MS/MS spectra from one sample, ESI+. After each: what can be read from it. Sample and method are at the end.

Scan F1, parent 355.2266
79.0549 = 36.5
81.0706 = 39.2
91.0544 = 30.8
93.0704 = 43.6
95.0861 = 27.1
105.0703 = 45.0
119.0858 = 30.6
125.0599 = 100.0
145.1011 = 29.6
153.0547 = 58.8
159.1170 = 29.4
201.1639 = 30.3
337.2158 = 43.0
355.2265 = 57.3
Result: The ion is C23H31O3+. Collision energy 27.5.
Peak assignments: 79.0549 = C6H7+ | 81.0706 = C6H9+ | 91.0544 = C7H7+ | 93.0704 = C7H9+ | 95.0861 = C7H11+ | 105.0703 = C8H9+ | 119.0858 = C9H11+ | 125.0599 = C7H9O2+ | 145.1011 = C11H13+ | 153.0547 = C8H9O3+ | 159.1170 = C12H15+ | 201.1639 = C15H21+ | 337.2158 = C23H29O2+ | 355.2265 = C23H31O3+ precursor

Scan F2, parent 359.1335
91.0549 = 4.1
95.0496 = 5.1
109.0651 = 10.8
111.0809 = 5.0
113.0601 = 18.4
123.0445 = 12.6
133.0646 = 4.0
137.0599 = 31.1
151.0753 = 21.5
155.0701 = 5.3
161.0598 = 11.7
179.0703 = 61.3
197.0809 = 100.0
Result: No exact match. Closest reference: 8-Epi-kingsidic acid, CC1OC(=O)CC2C(C(=O)O)=COC(OC3OC(CO)C(O)C(O)C3O)C12 ([M+H]+ 391.1235), shifted by -31.9898 (-O2). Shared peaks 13, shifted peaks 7. Likely C16H22O9, observed as [M+H]+. The formula is firmer than the structure. Collision energy 27.5.
Peak assignments: 91.0549 = C7H7+ | 95.0496 = C6H7O+ | 109.0651 = C7H9O+ | 113.0601 = C6H9O2+ | 123.0445 = C7H7O2+ | 133.0646 = C9H9O+ | 137.0599 = C8H9O2+ | 151.0753 = C9H11O2+ | 161.0598 = C10H9O2+ | 179.0703 = C10H11O3+ | 197.0809 = C10H13O4+

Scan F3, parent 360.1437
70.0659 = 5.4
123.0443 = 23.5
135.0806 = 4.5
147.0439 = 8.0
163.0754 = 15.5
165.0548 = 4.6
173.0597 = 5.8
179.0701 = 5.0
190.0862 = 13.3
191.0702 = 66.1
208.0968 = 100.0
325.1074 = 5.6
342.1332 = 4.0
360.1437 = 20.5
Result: The ion is C19H22NO6+. Collision energy 27.5.
Peak assignments: 70.0659 = C4H8N+ | 123.0443 = C7H7O2+ | 135.0806 = C9H11O+ | 147.0439 = C9H7O2+ | 163.0754 = C10H11O2+ | 165.0548 = C9H9O3+ | 173.0597 = C11H9O2+ | 179.0701 = C10H11O3+ | 190.0862 = C11H12NO2+ | 191.0702 = C11H11O3+ | 208.0968 = C11H14NO3+ | 325.1074 = C19H17O5+ | 342.1332 = C19H20NO5+ | 360.1437 = C19H22NO6+ precursor

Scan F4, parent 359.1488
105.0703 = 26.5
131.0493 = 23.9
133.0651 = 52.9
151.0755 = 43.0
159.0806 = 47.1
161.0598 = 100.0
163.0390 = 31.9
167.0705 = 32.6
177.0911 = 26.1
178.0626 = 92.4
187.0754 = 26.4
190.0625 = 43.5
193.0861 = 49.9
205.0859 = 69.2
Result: Likely formula C20H22O6 ([M+H]+, ion C20H23O6+). Collision energy 27.5.
Peak assignments: 105.0703 = C8H9+ | 131.0493 = C9H7O+ | 133.0651 = C9H9O+ | 151.0755 = C9H11O2+ | 159.0806 = C11H11O+ | 161.0598 = C10H9O2+ | 163.0390 = C9H7O3+ | 167.0705 = C9H11O3+ | 177.0911 = C11H13O2+ | 178.0626 = C10H10O3+• | 187.0754 = C12H11O2+ | 190.0625 = C11H10O3+• | 193.0861 = C11H13O3+ | 205.0859 = C12H13O3+

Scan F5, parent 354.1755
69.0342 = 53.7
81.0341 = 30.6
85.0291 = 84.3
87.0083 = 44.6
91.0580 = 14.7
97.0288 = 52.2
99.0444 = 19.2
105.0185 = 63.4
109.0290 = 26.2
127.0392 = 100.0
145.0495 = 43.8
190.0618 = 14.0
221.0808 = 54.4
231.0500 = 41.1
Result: Likely formula C14H24O9 ([M+NH4]+, ion C14H28NO9+). Likely class: Fatty Acyls. Collision energy 27.5.
Peak assignments: 69.0342 = C4H5O+ | 81.0341 = C5H5O+ | 85.0291 = C4H5O2+ | 87.0083 = C3H3O3+ | 97.0288 = C5H5O2+ | 99.0444 = C5H7O2+ | 105.0185 = C3H5O4+ | 109.0290 = C6H5O2+ | 127.0392 = C6H7O3+ | 145.0495 = C6H9O4+ | 190.0618 = C11H10O3+• | 221.0808 = C12H13O4+
Structure candidates for C14H24O9 [M+NH4]+, most likely first: 0.07 CC(C)CCOC1OC(COC(=O)CC(=O)O)C(O)C(O)C1O (in silico) | 0.05 CCCCCOC1OC(COC(=O)CC(=O)O)C(O)C(O)C1O (in silico) | 0.88 something else

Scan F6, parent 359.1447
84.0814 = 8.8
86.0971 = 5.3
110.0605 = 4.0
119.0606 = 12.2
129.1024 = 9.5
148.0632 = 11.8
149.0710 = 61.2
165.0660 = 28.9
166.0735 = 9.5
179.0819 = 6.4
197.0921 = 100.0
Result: Best formula C15H22N2O8 as [M+H]+; not identified further. Collision energy 27.5.
Peak assignments: 84.0814 = C5H10N+ | 86.0971 = C5H12N+ | 110.0605 = C6H8NO+ | 119.0606 = C7H7N2+ | 129.1024 = C6H13N2O+ | 148.0632 = C8H8N2O+• | 149.0710 = C8H9N2O+ | 165.0660 = C8H9N2O2+ | 179.0819 = C9H11N2O2+ | 197.0921 = C9H13N2O3+

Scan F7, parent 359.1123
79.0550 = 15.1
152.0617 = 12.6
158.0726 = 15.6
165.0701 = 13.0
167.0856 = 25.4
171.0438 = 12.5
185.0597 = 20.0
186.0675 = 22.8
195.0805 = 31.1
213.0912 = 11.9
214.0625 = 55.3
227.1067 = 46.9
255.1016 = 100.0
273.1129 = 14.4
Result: The ion is C19H19O7+. Collision energy 27.5.
Peak assignments: 79.0550 = C6H7+ | 152.0617 = C12H8+• | 158.0726 = C11H10O+• | 165.0701 = C13H9+ | 167.0856 = C13H11+ | 171.0438 = C11H7O2+ | 185.0597 = C12H9O2+ | 186.0675 = C12H10O2+• | 195.0805 = C14H11O+ | 213.0912 = C14H13O2+ | 214.0625 = C13H10O3+• | 227.1067 = C15H15O2+ | 255.1016 = C16H15O3+ | 273.1129 = C16H17O4+

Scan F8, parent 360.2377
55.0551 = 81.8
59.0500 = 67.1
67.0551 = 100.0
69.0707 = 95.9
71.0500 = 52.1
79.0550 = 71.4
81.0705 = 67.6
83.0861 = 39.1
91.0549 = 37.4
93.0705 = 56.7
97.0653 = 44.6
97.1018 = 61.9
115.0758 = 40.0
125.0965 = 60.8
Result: Likely formula C18H30O6 ([M+NH4]+, ion C18H34NO6+). Collision energy 27.5.
Peak assignments: 55.0551 = C4H7+ | 59.0500 = C3H7O+ | 67.0551 = C5H7+ | 69.0707 = C5H9+ | 71.0500 = C4H7O+ | 79.0550 = C6H7+ | 81.0705 = C6H9+ | 83.0861 = C6H11+ | 91.0549 = C7H7+ | 93.0705 = C7H9+ | 97.0653 = C6H9O+ | 97.1018 = C7H13+ | 115.0758 = C6H11O2+ | 125.0965 = C8H13O+

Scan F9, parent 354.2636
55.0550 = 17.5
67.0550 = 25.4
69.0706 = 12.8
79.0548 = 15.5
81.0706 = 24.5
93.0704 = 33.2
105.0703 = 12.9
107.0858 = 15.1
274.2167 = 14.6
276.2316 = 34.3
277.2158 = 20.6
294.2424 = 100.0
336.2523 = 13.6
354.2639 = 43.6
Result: The ion is C20H36NO4+. Collision energy 27.5.
Peak assignments: 55.0550 = C4H7+ | 67.0550 = C5H7+ | 69.0706 = C5H9+ | 79.0548 = C6H7+ | 81.0706 = C6H9+ | 93.0704 = C7H9+ | 105.0703 = C8H9+ | 107.0858 = C8H11+ | 274.2167 = C18H28NO+ | 276.2316 = C18H30NO+ | 277.2158 = C18H29O2+ | 294.2424 = C18H32NO2+ | 354.2639 = C20H36NO4+ precursor

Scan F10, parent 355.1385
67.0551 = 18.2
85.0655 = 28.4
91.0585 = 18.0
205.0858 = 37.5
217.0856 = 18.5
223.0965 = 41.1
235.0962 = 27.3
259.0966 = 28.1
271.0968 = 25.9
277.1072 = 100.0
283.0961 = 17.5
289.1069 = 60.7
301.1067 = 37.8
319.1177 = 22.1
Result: The ion is C17H23O8+. Collision energy 27.5.
Peak assignments: 67.0551 = C5H7+ | 85.0655 = C5H9O+ | 205.0858 = C12H13O3+ | 217.0856 = C13H13O3+ | 223.0965 = C12H15O4+ | 235.0962 = C13H15O4+ | 259.0966 = C15H15O4+ | 271.0968 = C16H15O4+ | 277.1072 = C15H17O5+ | 283.0961 = C17H15O4+ | 289.1069 = C16H17O5+ | 301.1067 = C17H17O5+ | 319.1177 = C17H19O6+

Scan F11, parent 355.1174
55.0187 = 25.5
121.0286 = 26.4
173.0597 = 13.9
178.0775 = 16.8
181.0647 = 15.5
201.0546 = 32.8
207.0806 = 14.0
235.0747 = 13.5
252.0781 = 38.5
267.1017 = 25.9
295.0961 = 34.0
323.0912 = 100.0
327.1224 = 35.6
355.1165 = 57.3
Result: Likely formula C20H18O6 ([M+H]+, ion C20H19O6+). Collision energy 27.5.
Peak assignments: 55.0187 = C3H3O+ | 121.0286 = C7H5O2+ | 173.0597 = C11H9O2+ | 178.0775 = C14H10+• | 181.0647 = C13H9O+ | 201.0546 = C12H9O3+ | 207.0806 = C15H11O+ | 235.0747 = C16H11O2+ | 252.0781 = C16H12O3+• | 267.1017 = C17H15O3+ | 295.0961 = C18H15O4+ | 323.0912 = C19H15O5+ | 327.1224 = C19H19O5+ | 355.1165 = C20H19O6+ precursor
Structure candidates for C20H18O6 [M+H]+, most likely first: 0.07 COC1=C(c2ccc(O)cc2)C2(CO2)C(OC)(c2ccc(O)cc2)C1=O | 0.03 3-Hydroxyterphenyllin, COc1cc(-c2ccc(O)cc2)c(OC)c(O)c1-c1ccc(O)c(O)c1 | 0.90 something else

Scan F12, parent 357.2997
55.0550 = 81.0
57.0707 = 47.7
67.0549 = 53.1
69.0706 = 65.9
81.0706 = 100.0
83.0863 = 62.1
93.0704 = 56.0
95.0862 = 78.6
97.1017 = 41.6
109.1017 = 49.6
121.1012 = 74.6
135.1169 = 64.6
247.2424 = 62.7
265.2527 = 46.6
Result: [M+H]+ of MG 18:1, C21H40O4. Collision energy 27.5.
Peak assignments: 55.0550 = C4H7+ | 57.0707 = C4H9+ | 67.0549 = C5H7+ | 69.0706 = C5H9+ | 81.0706 = C6H9+ | 83.0863 = C6H11+ | 93.0704 = C7H9+ | 95.0862 = C7H11+ | 97.1017 = C7H13+ | 109.1017 = C8H13+ | 121.1012 = C9H13+ | 135.1169 = C10H15+ | 247.2424 = C18H31+ | 265.2527 = C18H33O+

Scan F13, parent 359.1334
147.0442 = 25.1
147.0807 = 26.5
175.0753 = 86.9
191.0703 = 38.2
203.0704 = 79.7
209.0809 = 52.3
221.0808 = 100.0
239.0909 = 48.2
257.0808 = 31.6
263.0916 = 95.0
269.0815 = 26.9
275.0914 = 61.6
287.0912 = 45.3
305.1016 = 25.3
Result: Likely formula C16H22O9 ([M+H]+, ion C16H23O9+). Collision energy 27.5.
Peak assignments: 147.0442 = C9H7O2+ | 147.0807 = C10H11O+ | 175.0753 = C11H11O2+ | 191.0703 = C11H11O3+ | 209.0809 = C11H13O4+ | 221.0808 = C12H13O4+ | 239.0909 = C12H15O5+ | 257.0808 = C15H13O4+ | 263.0916 = C14H15O5+ | 269.0815 = C16H13O4+ | 275.0914 = C15H15O5+ | 287.0912 = C16H15O5+ | 305.1016 = C16H17O6+

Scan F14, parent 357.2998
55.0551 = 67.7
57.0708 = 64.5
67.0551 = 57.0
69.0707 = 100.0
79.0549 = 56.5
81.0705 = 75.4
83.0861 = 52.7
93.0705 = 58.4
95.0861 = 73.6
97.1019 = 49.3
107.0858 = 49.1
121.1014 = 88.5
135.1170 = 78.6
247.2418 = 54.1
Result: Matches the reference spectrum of MG 18:1: C21H40O4, ion [M+H]+. Compound class: monoacylglycerol. Collision energy 27.5.
Peak assignments: 55.0551 = C4H7+ | 57.0708 = C4H9+ | 67.0551 = C5H7+ | 69.0707 = C5H9+ | 79.0549 = C6H7+ | 81.0705 = C6H9+ | 83.0861 = C6H11+ | 93.0705 = C7H9+ | 95.0861 = C7H11+ | 97.1019 = C7H13+ | 107.0858 = C8H11+ | 121.1014 = C9H13+ | 135.1170 = C10H15+ | 247.2418 = C18H31+

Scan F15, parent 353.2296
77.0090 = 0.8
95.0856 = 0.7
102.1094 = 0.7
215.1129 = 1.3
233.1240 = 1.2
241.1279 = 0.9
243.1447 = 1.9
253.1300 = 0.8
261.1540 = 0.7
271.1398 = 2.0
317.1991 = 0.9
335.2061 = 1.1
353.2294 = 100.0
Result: Not annotated. Collision energy 27.5.

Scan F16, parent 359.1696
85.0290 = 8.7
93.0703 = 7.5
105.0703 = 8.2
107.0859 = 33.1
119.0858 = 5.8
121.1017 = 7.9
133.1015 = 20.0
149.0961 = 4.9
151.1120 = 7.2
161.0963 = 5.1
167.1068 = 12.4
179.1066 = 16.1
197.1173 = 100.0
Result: Likely formula C17H26O8 ([M+H]+, ion C17H27O8+). Collision energy 27.5.
Peak assignments: 85.0290 = C4H5O2+ | 93.0703 = C7H9+ | 105.0703 = C8H9+ | 107.0859 = C8H11+ | 119.0858 = C9H11+ | 121.1017 = C9H13+ | 133.1015 = C10H13+ | 149.0961 = C10H13O+ | 151.1120 = C10H15O+ | 161.0963 = C11H13O+ | 167.1068 = C10H15O2+ | 179.1066 = C11H15O2+ | 197.1173 = C11H17O3+

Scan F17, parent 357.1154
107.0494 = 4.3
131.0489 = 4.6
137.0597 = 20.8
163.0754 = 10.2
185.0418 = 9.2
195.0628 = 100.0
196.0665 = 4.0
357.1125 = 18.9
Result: Likely formula C14H22O9 ([M+Na]+, ion C14H22NaO9+). Collision energy 27.5.
Peak assignments: 107.0494 = C7H7O+ | 131.0489 = C9H7O+ | 137.0597 = C8H9O2+ | 163.0754 = C10H11O2+ | 185.0418 = C6H10NaO5+ | 195.0628 = C8H12NaO4+ | 357.1125 = C14H22NaO9+ precursor

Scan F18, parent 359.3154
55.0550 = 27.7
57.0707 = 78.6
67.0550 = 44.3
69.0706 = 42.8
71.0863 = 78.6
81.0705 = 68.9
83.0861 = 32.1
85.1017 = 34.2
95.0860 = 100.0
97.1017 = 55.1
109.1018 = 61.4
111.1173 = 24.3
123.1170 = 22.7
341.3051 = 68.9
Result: C21H42O4, seen as [M+H]+: MG 18:0. Collision energy 27.5.
Peak assignments: 55.0550 = C4H7+ | 57.0707 = C4H9+ | 67.0550 = C5H7+ | 69.0706 = C5H9+ | 71.0863 = C5H11+ | 81.0705 = C6H9+ | 83.0861 = C6H11+ | 85.1017 = C6H13+ | 95.0860 = C7H11+ | 97.1017 = C7H13+ | 109.1018 = C8H13+ | 111.1173 = C8H15+ | 123.1170 = C9H15+ | 341.3051 = C21H41O3+

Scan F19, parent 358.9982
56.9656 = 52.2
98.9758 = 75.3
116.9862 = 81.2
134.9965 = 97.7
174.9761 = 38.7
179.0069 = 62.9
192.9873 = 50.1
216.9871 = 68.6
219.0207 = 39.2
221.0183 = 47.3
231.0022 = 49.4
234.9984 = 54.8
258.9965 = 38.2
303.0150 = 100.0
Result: No annotation. Collision energy 27.5.

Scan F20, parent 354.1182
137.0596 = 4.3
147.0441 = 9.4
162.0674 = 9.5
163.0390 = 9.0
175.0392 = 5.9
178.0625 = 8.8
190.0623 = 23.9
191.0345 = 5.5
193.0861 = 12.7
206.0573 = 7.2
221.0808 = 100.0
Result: The ion is C16H20NO8+. Collision energy 27.5.
Peak assignments: 137.0596 = C8H9O2+ | 147.0441 = C9H7O2+ | 163.0390 = C9H7O3+ | 175.0392 = C10H7O3+ | 190.0623 = C11H10O3+• | 191.0345 = C10H7O4+ | 193.0861 = C11H13O3+ | 221.0808 = C12H13O4+

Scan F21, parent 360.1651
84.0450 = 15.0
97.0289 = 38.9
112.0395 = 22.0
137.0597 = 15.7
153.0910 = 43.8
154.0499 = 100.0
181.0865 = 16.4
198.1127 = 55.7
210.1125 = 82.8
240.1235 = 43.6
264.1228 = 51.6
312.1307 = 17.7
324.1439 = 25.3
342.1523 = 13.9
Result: The ion is C16H26NO8+. Collision energy 27.5.
Peak assignments: 84.0450 = C4H6NO+ | 97.0289 = C5H5O2+ | 112.0395 = C5H6NO2+ | 137.0597 = C8H9O2+ | 153.0910 = C9H13O2+ | 154.0499 = C7H8NO3+ | 181.0865 = C10H13O3+ | 198.1127 = C10H16NO3+ | 210.1125 = C11H16NO3+ | 240.1235 = C12H18NO4+ | 264.1228 = C14H18NO4+ | 324.1439 = C16H22NO6+

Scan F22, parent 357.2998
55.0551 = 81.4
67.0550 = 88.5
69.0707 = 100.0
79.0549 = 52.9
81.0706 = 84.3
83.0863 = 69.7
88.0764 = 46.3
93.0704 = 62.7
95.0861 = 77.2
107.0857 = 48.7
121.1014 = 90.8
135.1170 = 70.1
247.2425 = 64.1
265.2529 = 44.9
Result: Lipid MG 18:1 (C21H40O4, [M+H]+), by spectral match. Double-bond position and branching are not determined. Compound class: monoacylglycerol. Collision energy 27.5.
Peak assignments: 55.0551 = C4H7+ | 67.0550 = C5H7+ | 69.0707 = C5H9+ | 79.0549 = C6H7+ | 81.0706 = C6H9+ | 83.0863 = C6H11+ | 93.0704 = C7H9+ | 95.0861 = C7H11+ | 107.0857 = C8H11+ | 121.1014 = C9H13+ | 135.1170 = C10H15+ | 247.2425 = C18H31+ | 265.2529 = C18H33O+

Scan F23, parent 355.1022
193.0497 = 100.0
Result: The ion is C16H19O9+. Likely class: Coumarins and derivatives. Collision energy 27.5.
Peak assignments: 193.0497 = C10H9O4+

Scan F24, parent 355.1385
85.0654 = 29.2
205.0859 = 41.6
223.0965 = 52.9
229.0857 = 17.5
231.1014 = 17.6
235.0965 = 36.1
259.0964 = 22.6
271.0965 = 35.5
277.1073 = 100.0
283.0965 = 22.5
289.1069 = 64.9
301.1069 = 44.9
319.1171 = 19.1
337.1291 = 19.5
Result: The ion is C17H23O8+. Collision energy 27.5.
Peak assignments: 85.0654 = C5H9O+ | 205.0859 = C12H13O3+ | 223.0965 = C12H15O4+ | 229.0857 = C14H13O3+ | 231.1014 = C14H15O3+ | 235.0965 = C13H15O4+ | 259.0964 = C15H15O4+ | 271.0965 = C16H15O4+ | 277.1073 = C15H17O5+ | 283.0965 = C17H15O4+ | 289.1069 = C16H17O5+ | 301.1069 = C17H17O5+ | 319.1171 = C17H19O6+ | 337.1291 = C17H21O7+

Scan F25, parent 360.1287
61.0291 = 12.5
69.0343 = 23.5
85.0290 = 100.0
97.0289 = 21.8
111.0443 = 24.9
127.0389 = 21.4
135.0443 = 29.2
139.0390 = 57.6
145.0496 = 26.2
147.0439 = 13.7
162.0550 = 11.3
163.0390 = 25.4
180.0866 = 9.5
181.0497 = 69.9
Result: Likely formula C15H18O9 ([M+NH4]+, ion C15H22NO9+). Collision energy 27.5.
Peak assignments: 61.0291 = C2H5O2+ | 69.0343 = C4H5O+ | 85.0290 = C4H5O2+ | 97.0289 = C5H5O2+ | 111.0443 = C6H7O2+ | 127.0389 = C6H7O3+ | 135.0443 = C8H7O2+ | 139.0390 = C7H7O3+ | 145.0496 = C6H9O4+ | 147.0439 = C9H7O2+ | 162.0550 = C9H8NO2+ | 163.0390 = C9H7O3+ | 180.0866 = C6H14NO5+ | 181.0497 = C9H9O4+

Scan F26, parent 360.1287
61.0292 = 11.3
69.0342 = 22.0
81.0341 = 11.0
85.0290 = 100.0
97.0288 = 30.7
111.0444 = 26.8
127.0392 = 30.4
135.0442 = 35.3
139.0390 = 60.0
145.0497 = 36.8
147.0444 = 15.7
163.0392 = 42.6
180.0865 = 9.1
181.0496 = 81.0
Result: Likely formula C15H18O9 ([M+NH4]+, ion C15H22NO9+). Collision energy 27.5.
Peak assignments: 61.0292 = C2H5O2+ | 69.0342 = C4H5O+ | 81.0341 = C5H5O+ | 85.0290 = C4H5O2+ | 97.0288 = C5H5O2+ | 111.0444 = C6H7O2+ | 127.0392 = C6H7O3+ | 135.0442 = C8H7O2+ | 139.0390 = C7H7O3+ | 145.0497 = C6H9O4+ | 147.0444 = C9H7O2+ | 163.0392 = C9H7O3+ | 180.0865 = C6H14NO5+ | 181.0496 = C9H9O4+

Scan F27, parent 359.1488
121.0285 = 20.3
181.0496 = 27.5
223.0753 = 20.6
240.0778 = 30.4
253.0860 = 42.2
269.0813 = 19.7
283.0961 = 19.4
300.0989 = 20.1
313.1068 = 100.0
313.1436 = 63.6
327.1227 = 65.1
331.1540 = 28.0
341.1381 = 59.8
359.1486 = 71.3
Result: Likely formula C20H22O6 ([M+H]+, ion C20H23O6+). Likely class: 2-arylbenzofuran flavonoids. Collision energy 27.5.
Peak assignments: 121.0285 = C7H5O2+ | 181.0496 = C9H9O4+ | 223.0753 = C15H11O2+ | 240.0778 = C15H12O3+• | 253.0860 = C16H13O3+ | 269.0813 = C16H13O4+ | 283.0961 = C17H15O4+ | 300.0989 = C17H16O5+• | 313.1068 = C18H17O5+ | 313.1436 = C19H21O4+ | 327.1227 = C19H19O5+ | 331.1540 = C19H23O5+ | 341.1381 = C20H21O5+ | 359.1486 = C20H23O6+ precursor
Structure candidates for C20H22O6 [M+H]+, most likely first: 0.44 COc1cc(-c2cc3cc(CCCO)cc(OC)c3o2)cc(OC)c1O | 0.56 something else

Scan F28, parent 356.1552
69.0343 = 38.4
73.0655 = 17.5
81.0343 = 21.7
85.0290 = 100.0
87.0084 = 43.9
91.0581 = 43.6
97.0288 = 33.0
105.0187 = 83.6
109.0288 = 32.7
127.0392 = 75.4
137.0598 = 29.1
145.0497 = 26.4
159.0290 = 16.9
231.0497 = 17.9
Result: Likely formula C13H22O10 ([M+NH4]+, ion C13H26NO10+). Collision energy 27.5.
Peak assignments: 69.0343 = C4H5O+ | 73.0655 = C4H9O+ | 81.0343 = C5H5O+ | 85.0290 = C4H5O2+ | 87.0084 = C3H3O3+ | 97.0288 = C5H5O2+ | 105.0187 = C3H5O4+ | 109.0288 = C6H5O2+ | 127.0392 = C6H7O3+ | 137.0598 = C8H9O2+ | 145.0497 = C6H9O4+ | 159.0290 = C6H7O5+

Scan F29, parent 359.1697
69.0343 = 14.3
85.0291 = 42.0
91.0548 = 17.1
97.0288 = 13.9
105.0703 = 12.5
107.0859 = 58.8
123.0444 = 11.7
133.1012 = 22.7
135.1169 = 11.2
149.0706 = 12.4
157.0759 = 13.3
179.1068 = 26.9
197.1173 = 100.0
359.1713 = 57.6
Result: Likely formula C17H26O8 ([M+H]+, ion C17H27O8+). Collision energy 27.5.
Peak assignments: 69.0343 = C4H5O+ | 85.0291 = C4H5O2+ | 91.0548 = C7H7+ | 97.0288 = C5H5O2+ | 105.0703 = C8H9+ | 107.0859 = C8H11+ | 123.0444 = C7H7O2+ | 133.1012 = C10H13+ | 135.1169 = C10H15+ | 179.1068 = C11H15O2+ | 197.1173 = C11H17O3+ | 359.1713 = C17H27O8+ precursor
Structure candidates for C17H26O8 [M+H]+, most likely first: 0.38 CC1(C)CC(OC2OC(CO)C(O)C(O)C2O)CC2(C)OC(=O)C=C12 | 0.62 something else

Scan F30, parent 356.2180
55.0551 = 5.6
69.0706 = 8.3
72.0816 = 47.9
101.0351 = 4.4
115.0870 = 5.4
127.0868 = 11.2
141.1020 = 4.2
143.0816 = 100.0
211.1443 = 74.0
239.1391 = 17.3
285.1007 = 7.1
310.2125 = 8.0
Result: Likely formula C17H29N3O5 ([M+H]+, ion C17H30N3O5+). Likely class: Carboxylic acids and derivatives. Collision energy 27.5.
Peak assignments: 55.0551 = C4H7+ | 69.0706 = C5H9+ | 72.0816 = C4H10N+ | 101.0351 = C3H5N2O2+ | 115.0870 = C5H11N2O+ | 127.0868 = C6H11N2O+ | 141.1020 = C7H13N2O+ | 143.0816 = C6H11N2O2+ | 211.1443 = C11H19N2O2+ | 239.1391 = C12H19N2O3+ | 310.2125 = C16H28N3O3+

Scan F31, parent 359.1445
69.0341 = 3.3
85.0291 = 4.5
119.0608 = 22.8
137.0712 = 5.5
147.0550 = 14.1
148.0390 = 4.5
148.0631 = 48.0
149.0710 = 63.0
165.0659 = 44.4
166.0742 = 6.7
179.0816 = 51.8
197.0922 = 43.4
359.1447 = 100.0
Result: Likely formula C15H22N2O8 ([M+H]+, ion C15H23N2O8+). Likely class: Pyridines and derivatives. Collision energy 27.5.
Peak assignments: 69.0341 = C4H5O+ | 85.0291 = C4H5O2+ | 119.0608 = C7H7N2+ | 137.0712 = C7H9N2O+ | 147.0550 = C8H7N2O+ | 148.0390 = C8H6NO2+ | 148.0631 = C8H8N2O+• | 149.0710 = C8H9N2O+ | 165.0659 = C8H9N2O2+ | 166.0742 = C8H10N2O2+• | 179.0816 = C9H11N2O2+ | 197.0922 = C9H13N2O3+ | 359.1447 = C15H23N2O8+ precursor

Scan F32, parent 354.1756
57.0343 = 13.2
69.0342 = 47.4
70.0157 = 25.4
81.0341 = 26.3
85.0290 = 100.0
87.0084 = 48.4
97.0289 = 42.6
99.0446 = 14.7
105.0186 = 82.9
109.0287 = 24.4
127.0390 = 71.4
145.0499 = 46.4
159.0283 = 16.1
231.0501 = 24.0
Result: Likely formula C14H24O9 ([M+NH4]+, ion C14H28NO9+). Likely class: Fatty Acyls. Collision energy 27.5.
Peak assignments: 57.0343 = C3H5O+ | 69.0342 = C4H5O+ | 81.0341 = C5H5O+ | 85.0290 = C4H5O2+ | 87.0084 = C3H3O3+ | 97.0289 = C5H5O2+ | 99.0446 = C5H7O2+ | 105.0186 = C3H5O4+ | 109.0287 = C6H5O2+ | 127.0390 = C6H7O3+ | 145.0499 = C6H9O4+ | 159.0283 = C6H7O5+
Structure candidates for C14H24O9 [M+NH4]+, most likely first: 0.07 CC(C)CCOC1OC(COC(=O)CC(=O)O)C(O)C(O)C1O (in silico) | 0.05 CCCCCOC1OC(COC(=O)CC(=O)O)C(O)C(O)C1O (in silico) | 0.88 something else

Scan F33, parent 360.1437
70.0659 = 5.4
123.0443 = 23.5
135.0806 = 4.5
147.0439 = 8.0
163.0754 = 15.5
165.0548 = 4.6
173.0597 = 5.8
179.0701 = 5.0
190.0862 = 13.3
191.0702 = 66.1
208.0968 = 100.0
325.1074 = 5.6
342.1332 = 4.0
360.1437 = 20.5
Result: The ion is C19H22NO6+. Collision energy 27.5.
Peak assignments: 70.0659 = C4H8N+ | 123.0443 = C7H7O2+ | 135.0806 = C9H11O+ | 147.0439 = C9H7O2+ | 163.0754 = C10H11O2+ | 165.0548 = C9H9O3+ | 173.0597 = C11H9O2+ | 179.0701 = C10H11O3+ | 190.0862 = C11H12NO2+ | 191.0702 = C11H11O3+ | 208.0968 = C11H14NO3+ | 325.1074 = C19H17O5+ | 342.1332 = C19H20NO5+ | 360.1437 = C19H22NO6+ precursor

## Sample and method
Species named by the depositors: Indigofera bungeana
Acquired on: Q Exactive
Data set: Reference metabolome of Indigofera bungeana, several tissues, redundant spectra removed
